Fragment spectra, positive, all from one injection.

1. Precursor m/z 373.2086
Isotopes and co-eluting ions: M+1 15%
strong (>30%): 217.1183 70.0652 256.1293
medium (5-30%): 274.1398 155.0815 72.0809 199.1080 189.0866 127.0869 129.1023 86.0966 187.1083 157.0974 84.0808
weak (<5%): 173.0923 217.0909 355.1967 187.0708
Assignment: C16H29N4O6+; most likely C16H28N4O6 as [M+H]+. No structure assigned. Estimated probability 1.00. RT = 147 s CE 30.
Annotated peaks: 70.0652: C4H8N+; 72.0809: C4H10N+; 84.0808: C5H10N+; 86.0966: C5H12N+; 127.0869: C6H11N2O+; 129.1023: C6H13N2O+; 155.0815: C7H11N2O2+; 157.0974: C7H13N2O2+; 187.1083: C8H15N2O3+ (loss of C8H14N2O3); 189.0866: C7H13N2O4+ (loss of C9H16N2O2); 199.1080: C9H15N2O3+ (loss of C7H14N2O3); 217.1183: C9H17N2O4+ (loss of C7H12N2O2); 256.1293: C11H18N3O4+ (loss of C5H11NO2); 274.1398: C11H20N3O5+ (loss of C5H9NO)
Candidates for C16H28N4O6 [M+H]+, with the chance of each: 0.16 CC(C)C(N)C(=O)NCC(=O)N1CCCC1C(=O)NC(C(=O)O)C(C)O (in silico); 0.84 other

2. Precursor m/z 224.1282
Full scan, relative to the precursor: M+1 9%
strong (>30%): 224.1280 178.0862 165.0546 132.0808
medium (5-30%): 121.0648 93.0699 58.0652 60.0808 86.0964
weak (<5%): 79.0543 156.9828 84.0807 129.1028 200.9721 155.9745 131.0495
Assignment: Composition C12H18NO3+; not identified further. Estimated probability 0.97. RT = 147 s CE 30.
Annotated peaks: 58.0652: C3H8N+ (loss of C9H10O3); 60.0808: C3H10N+ (loss of C9H8O3); 79.0543: C6H7+ (loss of C6H11NO3); 86.0964: C5H12N+ (loss of C7H6O3); 93.0699: C7H9+ (loss of C5H9NO3); 121.0648: C8H9O+ (loss of C4H9NO2); 132.0808: C9H10N+ (loss of C3H8O3); 165.0546: C9H9O3+ (loss of C3H9N); 178.0862: C10H12NO2+ (loss of C2H6O); 224.1280: precursor

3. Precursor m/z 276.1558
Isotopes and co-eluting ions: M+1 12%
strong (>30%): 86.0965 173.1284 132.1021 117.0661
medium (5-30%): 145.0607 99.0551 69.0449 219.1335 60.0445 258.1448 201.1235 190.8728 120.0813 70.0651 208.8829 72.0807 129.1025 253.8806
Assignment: C11H22N3O5+; most likely C11H21N3O5 as [M+H]+. No structure assigned. Estimated probability 0.97. RT = 147 s CE 30.
Annotated peaks: 60.0445: C2H6NO+; 69.0449: C3H5N2+; 70.0651: C4H8N+; 72.0807: C4H10N+; 86.0965: C5H12N+ (loss of C6H10N2O5); 99.0551: C4H7N2O+ (loss of C7H15NO4); 117.0661: C4H9N2O2+ (loss of C7H13NO3); 120.0813: C8H10N+ (loss of C3H12N2O5); 129.1025: C6H13N2O+ (loss of C5H9NO4); 132.1021: C6H14NO2+ (loss of C5H8N2O3); 145.0607: C5H9N2O3+ (loss of C6H13NO2); 173.1284: C8H17N2O2+ (loss of C3H5NO3); 201.1235: C9H17N2O3+ (loss of C2H5NO2); 219.1335: C9H19N2O4+ (loss of C2H3NO); 258.1448: C11H20N3O4+ (loss of H2O)
Candidates for C11H21N3O5 [M+H]+, with the chance of each: 0.41 Gly-Ser-Leu, CC(C)CC(NC(=O)C(CO)NC(=O)CN)C(=O)O; 0.06 Gly-Ser-Ile, CCC(C)C(NC(=O)C(CO)NC(=O)CN)C(=O)O; 0.53 other

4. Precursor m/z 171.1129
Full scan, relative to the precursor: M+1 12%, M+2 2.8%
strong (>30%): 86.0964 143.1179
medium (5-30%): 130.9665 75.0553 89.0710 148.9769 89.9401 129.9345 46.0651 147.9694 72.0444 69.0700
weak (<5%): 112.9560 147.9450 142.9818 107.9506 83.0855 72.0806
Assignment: Composition C8H15N2O2+; not identified further. Estimated probability 1.00. RT = 147 s CE 30.
Annotated peaks: 46.0651: C2H8N+ (loss of C6H7NO2); 69.0700: C5H9+ (loss of C3H6N2O2); 72.0444: C3H6NO+ (loss of C5H9NO); 75.0553: C2H7N2O+ (loss of C6H8O); 86.0964: C5H12N+ (loss of C3H3NO2); 89.0710: C3H9N2O+ (loss of C5H6O); 143.1179: C7H15N2O+ (loss of CO)
Candidates, with the chance of each: 0.30 Gly-Ile, CCC(C)C(NC(=O)CN)C(=O)O as [M+H-H2O]+; 0.07 CCC(C)C1NC(=O)CNC1=O as [M+H]+; 0.03 Gly-Leu, CC(C)CC(NC(=O)CN)C(=O)O as [M+H-H2O]+; 0.60 other

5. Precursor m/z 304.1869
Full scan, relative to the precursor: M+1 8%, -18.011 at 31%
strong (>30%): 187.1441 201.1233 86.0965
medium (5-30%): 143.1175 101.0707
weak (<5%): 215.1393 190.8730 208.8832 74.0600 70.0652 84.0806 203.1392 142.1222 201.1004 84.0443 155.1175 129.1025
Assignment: C13H26N3O5+; most likely C13H25N3O5 as [M+H]+. No structure assigned. Estimated probability 1.00. RT = 147 s CE 30.
Annotated peaks: 86.0965: C5H12N+; 101.0707: C4H9N2O+; 143.1175: C7H15N2O+ (loss of C6H11NO4); 187.1441: C9H19N2O2+ (loss of C4H7NO3); 201.1233: C9H17N2O3+ (loss of C4H9NO2); 215.1393: C10H19N2O3+ (loss of C3H7NO2)
Candidates for C13H25N3O5 [M+H]+, with the chance of each: 0.06 Thr-Leu-Ala, CC(C)CC(NC(=O)C(N)C(C)O)C(=O)NC(C)C(=O)O; 0.04 Thr-Ile-Ala, CCC(C)C(NC(=O)C(N)C(C)O)C(=O)NC(C)C(=O)O; 0.90 other

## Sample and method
Sample origin: Lacticaseibacillus casei
MS platform: Thermo Orbitrap Exploris 120
Method: positive ion mode, reversed phase
Medium: MRS
Material: bacterial cells
Time: 2 hours
Genotype: wild type
Dose: 1.5 mM
Treatment: hydrogen peroxide oxidative stress
Title: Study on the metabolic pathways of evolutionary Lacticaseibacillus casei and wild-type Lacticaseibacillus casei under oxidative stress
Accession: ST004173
